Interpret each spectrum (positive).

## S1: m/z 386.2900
strong (>30%): 386.2954 246.2427 [C14H32NO2+] 81.0699 [C6H9+] 69.0701 [C5H9+]
medium (5-30%): 277.1790 101.0959 [C6H13O+] 95.0855 [C7H11+] 83.0857 [C6H11+] 80.9481 71.0857 [C5H11+]
Annotation: Ion formula C21H40NO5+; adduct and structure open. Eluted at 282 s.

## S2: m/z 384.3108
strong (>30%): 321.2424 [C20H33O3+ loss of C2H9NO] 289.2159 [C19H29O2+ loss of C3H13NO2] 165.1275 [C11H17O+]
medium (5-30%): 322.2453 307.2266 [C19H31O3+ loss of C3H11NO] 261.2214 181.1591 [C12H21O+] 99.0804 [C6H11O+] 95.0857 [C7H11+] 71.0858 [C5H11+]
Annotation: Ion C22H42NO4+, likely [M+NH4]+ of C22H38O4; structure open. Eluted at 292 s.

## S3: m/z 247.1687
strong (>30%): 247.1693 [precursor] 215.1434 [C15H19O+ loss of CH4O] 197.1325 [C15H17+ loss of CH6O2] 173.1325 [C13H17+ loss of C3H6O2] 131.0856 [C10H11+] 124.0869 119.0855 [C9H11+] 117.0698 [C9H9+] 91.0542 [C7H7+]
medium (5-30%): 105.0699 [C8H9+]
Annotation: Ion formula C16H23O2+; adduct and structure open. Eluted at 253 s.

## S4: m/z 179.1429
strong (>30%): 179.1429 [precursor] 161.1325 [C12H17+ loss of H2O] 119.0856 [C9H11+ loss of C3H8O] 97.0648 [C6H9O+ loss of C6H10] 95.0855 [C7H11+ loss of C5H8O] 93.0699 [C7H9+ loss of C5H10O] 91.0542 [C7H7+ loss of C5H12O] 81.0700 [C6H9+ loss of C6H10O] 79.0544 [C6H7+] 67.0545 [C5H7+]
Annotation: Ion formula C12H19O+; adduct and structure open. Eluted at 269 s.

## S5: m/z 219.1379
strong (>30%): 219.1388 [precursor] 187.1117 [C13H15O+ loss of CH4O] 169.1012 [C13H13+ loss of CH6O2] 159.1169 [C12H15+ loss of C2H4O2] 145.1012 [C11H13+ loss of C3H6O2]
medium (5-30%): 143.0858 [C11H11+ loss of C3H8O2] 141.0698 [C11H9+ loss of C3H10O2] 117.0698 [C9H9+] 105.0699 [C8H9+] 91.0542 [C7H7+]
Annotation: Ion formula C14H19O2+; adduct and structure open. Eluted at 267 s.

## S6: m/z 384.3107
strong (>30%): 149.0962 [C10H13O+] 131.0856 [C10H11+] 119.0855 [C9H11+] 117.0698 [C9H9+] 105.0699 [C8H9+] 95.0855 [C7H11+] 93.0699 [C7H9+] 91.0542 [C7H7+] 81.0700 [C6H9+] 81.0336 [C5H5O+]
Annotation: Ion formula C22H42NO4+; adduct and structure open. Eluted at 251 s.

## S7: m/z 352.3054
strong (>30%): 335.2793 [C18H39O5+ loss of NH3] 195.1227 [C8H19O5+] 133.0859 89.0597 71.0858 [C5H11+]
medium (5-30%): 177.1123 107.0703 [C4H11O3+] 85.1012 [C6H13+] 81.0699 [C6H9+] 57.0703 [C4H9+]
Annotation: Ion C18H42NO5+, likely [M+NH4]+ of C18H38O5; structure open. Eluted at 264 s.
Chance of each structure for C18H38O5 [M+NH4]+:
- 0.44 2-[2-[2-(2-decoxyethoxy)ethoxy]ethoxy]ethanol, CCCCCCCCCCOCCOCCOCCOCCO
- 0.04 2-[2-[2-[2-(8-methylnonoxy)ethoxy]ethoxy]ethoxy]ethanol, CC(C)CCCCCCCOCCOCCOCCOCCO
- 0.52 none of these

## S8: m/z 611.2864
strong (>30%): 611.2871 [precursor]
medium (5-30%): 568.3018 567.2967 [C34H39N4O4+ loss of CO2] 565.2823 [C34H37N4O4+ loss of CH2O2] 538.2580 [C34H36NO5+ loss of CH3N3O] 494.2658 479.2446 [C30H31N4O2+] 465.2290 [C29H29N4O2+] 421.2384 317.2086 [C15H29N2O5+]
Annotation: Ion C35H39N4O6+, likely [M+H]+ of C35H38N4O6; structure open. Eluted at 272 s.

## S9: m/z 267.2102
strong (>30%): 267.2105 [precursor] 183.1172 [C14H15+ loss of C6H12] 169.1011 [C13H13+ loss of C7H14] 141.0701 [C11H9+] 73.0287
medium (5-30%): 98.9844 95.0855 [C7H11+] 89.0599 87.0442 81.0700 [C6H9+]
Annotation: Ion formula C20H27+; adduct and structure open. This ion alone may not settle the call. Eluted at 300 s.

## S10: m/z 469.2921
strong (>30%): 469.2904 [precursor] 343.2243 [C20H32NaO3+] 59.0608
weak (<5%): 89.0599 80.9480
Annotation: Ion formula C27H42NaO5+; adduct and structure open. This ion alone may not settle the call. Eluted at 303 s.

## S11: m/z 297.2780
strong (>30%): 297.2782 [precursor]
medium (5-30%): 109.1011 [C8H13+] 95.0856 [C7H11+] 85.1013 [C6H13+] 83.0858 [C6H11+] 81.0700 [C6H9+] 71.0858 [C5H11+] 69.0703 [C5H9+] 67.0546 [C5H7+] 57.0704 [C4H9+]
Annotation: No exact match. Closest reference: FA 22:1 ([M+H]+ 339.3258), shifted by -42.0470 (-C3H6). 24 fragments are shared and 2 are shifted. That gives C19H36O2 ([M+H]+). Suggests C3H6 fewer (shorter chain). The link is tentative. Eluted at 301 s.

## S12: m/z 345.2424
strong (>30%): 131.0856 [C10H11+] 117.0698 [C9H9+] 99.0805 [C6H11O+] 91.0542 [C7H7+] 81.0700 [C6H9+] 71.0858 [C5H11+] 67.0546 [C5H7+]
medium (5-30%): 169.1012 [C13H13+] 119.0856 [C9H11+] 93.0699 [C7H9+]
Annotation: Ion formula C22H33O3+; adduct and structure open. Eluted at 284 s.

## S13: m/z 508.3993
strong (>30%): 221.1541 [C14H21O2+] 201.1638 [C15H21+] 165.1275 [C11H17O+] 133.1013 [C10H13+] 129.0545 [C6H9O3+] 123.1168 [C9H15+] 121.1012 [C9H13+] 119.0856 [C9H11+] 109.1012 [C8H13+] 101.0597 [C5H9O2+]
Annotation: Ion formula C30H54NO5+; adduct and structure open. Eluted at 297 s.

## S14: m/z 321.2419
strong (>30%): 205.1587 [C14H21O+]
medium (5-30%): 131.0855 [C10H11+] 105.0699 [C8H9+] 99.0804 [C6H11O+] 95.0855 [C7H11+] 93.0699 [C7H9+] 91.0541 [C7H7+] 81.0700 [C6H9+] 71.0858 [C5H11+] 67.0545 [C5H7+]
Annotation: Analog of FA 18:3;O; mass difference +26.0157, +C2H2. (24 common, 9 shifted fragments) So [M+H]+ of C20H32O3. Most simply C2H2 more (two carbons and a double bond), position undetermined. The formula is firmer than the structure. Eluted at 281 s.

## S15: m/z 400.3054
strong (>30%): 201.1273 [C14H17O+] 183.1168 [C14H15+] 161.0961 [C11H13O+] 159.1167 [C12H15+] 157.1012 [C12H13+] 131.0854 [C10H11+] 117.0698 [C9H9+] 109.1012 [C8H13+] 101.0961 [C6H13O+] 91.0541 [C7H7+]
Annotation: Ion C22H42NO5+, likely [M+NH4]+ of C22H38O5; structure open. Eluted at 249 s.
Chance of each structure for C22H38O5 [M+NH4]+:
- 0.07 CCCCCC(=O)CCC1C(O)CC(O)C1CC=CCCCC(=O)OCC (in silico)
- 0.03 CCCCCC(O)C=CC1C(OC)CC(OC)C1CC=CCCCC(=O)O
- 0.90 none of these

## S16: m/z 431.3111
strong (>30%): 145.0607 [C5H9N2O3+] 106.0499 [C3H8NO3+]
medium (5-30%): 413.3010 [C22H41N2O5+ loss of H2O] 395.2909 [C22H39N2O4+ loss of 2 H2O] 326.2688 [C19H36NO3+] 298.2734 [C18H36NO2+] 280.2630 [C18H34NO+] 163.0714 [C5H11N2O4+] 116.0342 [C4H6NO3+] 60.0448 [C2H6NO+]
Annotation: Ion C22H43N2O6+, likely [M+H]+ of C22H42N2O6; structure open. Eluted at 262 s.
Chance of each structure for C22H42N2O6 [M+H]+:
- 0.30 N-3-hydroxy-13-methyl-hexadecanoyl glycyl-serine, CC(C)CCCCCCCCCCCC(O)CC(=O)NCC(=O)NC(CO)C(=O)O
- 0.03 CCCCCCCCCCCCCCC(O)CC(=O)NCC(=O)NC(CO)C(=O)O (in silico)
- 0.03 CCCC(C)CCCCCCCCCC(O)CC(=O)NCC(=O)NC(CO)C(=O)O
- 0.64 none of these

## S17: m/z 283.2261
strong (>30%): 265.2160 [C17H29O2+ loss of H2O] 169.1223 [C10H17O2+] 125.0960 [C8H13O+] 121.1011 [C9H13+] 109.1011 [C8H13+] 95.0855 [C7H11+] 89.0598 81.0700 [C6H9+] 69.0701 [C5H9+] 67.0545 [C5H7+]
Annotation: Ion formula C17H31O3+; adduct and structure open. Eluted at 269 s.

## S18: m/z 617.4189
strong (>30%): 109.1012 [C8H13+]
medium (5-30%): 167.1065 159.0806 [C11H11O+] 157.1013 [C12H13+] 147.0803 [C10H11O+] 135.0806 [C9H11O+] 121.1011 [C9H13+] 119.0855 [C9H11+] 107.0855 [C8H11+] 67.0546 [C5H7+]
Annotation: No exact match. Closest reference: Fucoxanthin, CC(=O)OC1CC(C)(C)C(=C=CC(C)=CC=CC(C)=CC=CC=C(C)C=CC=C(C)C(=O)CC23OC2(C)CC(O)CC3(C)C)C(C)(O)C1 ([M+H]+ 659.4306), shifted by -42.0106 (-C2H2O). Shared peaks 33, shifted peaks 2. Formula C40H56O5, [M+H]+. Probably an acetyl group removed; the site is not known. The scaffold is a hypothesis. Eluted at 284 s.

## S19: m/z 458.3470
strong (>30%): 315.1801 [C16H27O6+] 165.0908 [C10H13O2+] 133.0856 121.0650 [C8H9O+] 89.0598 71.0857 [C5H11+]
medium (5-30%): 341.2049 291.2316 93.0700 [C7H9+] 85.1013 [C6H13+]
Annotation: Ion formula C25H48NO6+; adduct and structure open. Eluted at 288 s.

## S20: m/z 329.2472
strong (>30%): 329.2473 [precursor] 279.2314 [C18H31O2+ loss of C4H2] 131.0856 [C10H11+] 117.0699 [C9H9+] 95.0856 [C7H11+] 93.0700 [C7H9+] 91.0543 [C7H7+] 83.0857 [C6H11+] 81.0701 [C6H9+] 67.0546 [C5H7+]
Annotation: Ion formula C22H33O2+; adduct and structure open. Eluted at 274 s.

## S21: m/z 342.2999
strong (>30%): 279.2321 [C18H31O2+ loss of C2H9NO] 251.2372 [C17H31O+ loss of C3H9NO2] 125.0963 [C8H13O+] 109.1011 [C8H13+] 97.0649 [C6H9O+] 95.0854 [C7H11+] 93.0697 [C7H9+] 81.0700 [C6H9+] 69.0703 [C5H9+] 67.0546 [C5H7+]
Annotation: Tentative composition C20H40NO3+. Eluted at 285 s.

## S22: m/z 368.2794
strong (>30%): 169.1013 [C13H13+] 159.1169 [C12H15+] 157.1013 [C12H13+] 145.1013 [C11H13+] 131.0856 [C10H11+] 117.0699 [C9H9+] 99.0805 [C6H11O+] 93.0700 [C7H9+] 91.0542 [C7H7+] 71.0858 [C5H11+]
Annotation: Ion formula C21H38NO4+; adduct and structure open. Eluted at 274 s.

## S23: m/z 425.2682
strong (>30%): 109.1012 [C8H13+]
medium (5-30%): 255.1382 [C17H19O2+] 159.0806 [C11H11O+] 145.1010 [C11H13+] 135.0804 [C9H11O+] 119.0855 [C9H11+] 105.0699 [C8H9+] 95.0492 [C6H7O+] 81.0700 [C6H9+] 67.0546 [C5H7+]
Annotation: Ion formula C27H37O4+; adduct and structure open. Eluted at 252 s.

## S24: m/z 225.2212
strong (>30%): 109.1012 [C8H13+] 95.0855 [C7H11+] 81.0700 [C6H9+] 69.0702 [C5H9+] 67.0546 [C5H7+]
medium (5-30%): 123.1168 [C9H15+] 121.1012 [C9H13+] 91.0542 83.0856 [C6H11+] 55.0547 [C4H7+]
Annotation: Ion formula C15H29O+; adduct and structure open. Eluted at 252 s.

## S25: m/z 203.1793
strong (>30%): 203.1795 [precursor] 147.1168 [C11H15+ loss of C4H8] 133.1011 [C10H13+ loss of C5H10] 119.0855 [C9H11+ loss of C6H12] 109.1012 [C8H13+ loss of C7H10] 105.0699 [C8H9+ loss of C7H14] 95.0855 [C7H11+]
medium (5-30%): 161.1323 [C12H17+ loss of C3H6] 121.1011 [C9H13+ loss of C6H10] 107.0855 [C8H11+ loss of C7H12]
Annotation: Ion formula C15H23+; adduct and structure open. Eluted at 268 s.

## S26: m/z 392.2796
strong (>30%): 149.0235 [C8H5O3+] 143.0857 [C11H11+] 131.0858 [C10H11+] 129.0697 [C10H9+] 119.0856 [C9H11+] 117.0699 [C9H9+] 93.0701 [C7H9+] 91.0543 [C7H7+]
medium (5-30%): 105.0700 [C8H9+] 71.0858 [C5H11+]
Annotation: Ion C23H38NO4+, likely [M+NH4]+ of C23H34O4; structure open. Eluted at 275 s.

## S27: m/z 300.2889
strong (>30%): 62.0605 [C2H8NO+]
medium (5-30%): 300.2897 [precursor] 283.2623 [C18H35O2+ loss of NH3] 133.0859 131.0857 95.0855 [C7H11+] 89.0597 81.0702 [C6H9+] 71.0859 [C5H11+] 57.0705 [C4H9+]
Annotation: NAE 16:0, C18H37NO2, [M+H]+; N-acylethanolamine by its class-specific fragments. Eluted at 301 s.

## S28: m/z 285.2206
strong (>30%): 285.2208 [precursor] 129.0698 [C10H9+]
medium (5-30%): 267.2103 [C20H27+ loss of H2O] 201.1273 [C14H17O+ loss of C6H12] 183.1169 [C14H15+] 171.1167 [C13H15+] 169.1012 [C13H13+] 145.1012 [C11H13+] 141.0698 [C11H9+] 131.0855 [C10H11+]
Annotation: Ion formula C20H29O+; adduct and structure open. Eluted at 266 s.

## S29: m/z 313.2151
strong (>30%): 313.2151 [precursor] 281.1897 [C20H25O+ loss of CH4O] 263.1794 [C20H23+ loss of CH6O2] 239.1791 [C18H23+ loss of C3H6O2] 171.1168 [C13H15+] 143.0855 [C11H11+] 129.0697 [C10H9+]
medium (5-30%): 157.1013 [C12H13+] 117.0699 [C9H9+] 95.0856 [C7H11+]
Annotation: Ion formula C21H29O2+; adduct and structure open. Eluted at 267 s.

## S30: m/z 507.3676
strong (>30%): 221.1540 [C14H21O2+] 211.1693 [C13H23O2+] 193.1587 [C13H21O+] 175.1483 [C13H19+] 155.1070 [C9H15O2+] 149.0962 [C10H13O+] 127.1118 [C8H15O+] 109.1012 [C8H13+] 107.0856 [C8H11+] 93.0701 [C7H9+]
Annotation: Ion formula C30H51O6+; adduct and structure open. Likely class: Prenol lipids. Eluted at 262 s.

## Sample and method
Source given for the study: environmental samples
MS platform: Q Exactive
Preparation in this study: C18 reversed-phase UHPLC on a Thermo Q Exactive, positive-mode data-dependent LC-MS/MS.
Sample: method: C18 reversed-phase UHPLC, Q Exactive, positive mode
Dataset: EMP 500 Metabolomics
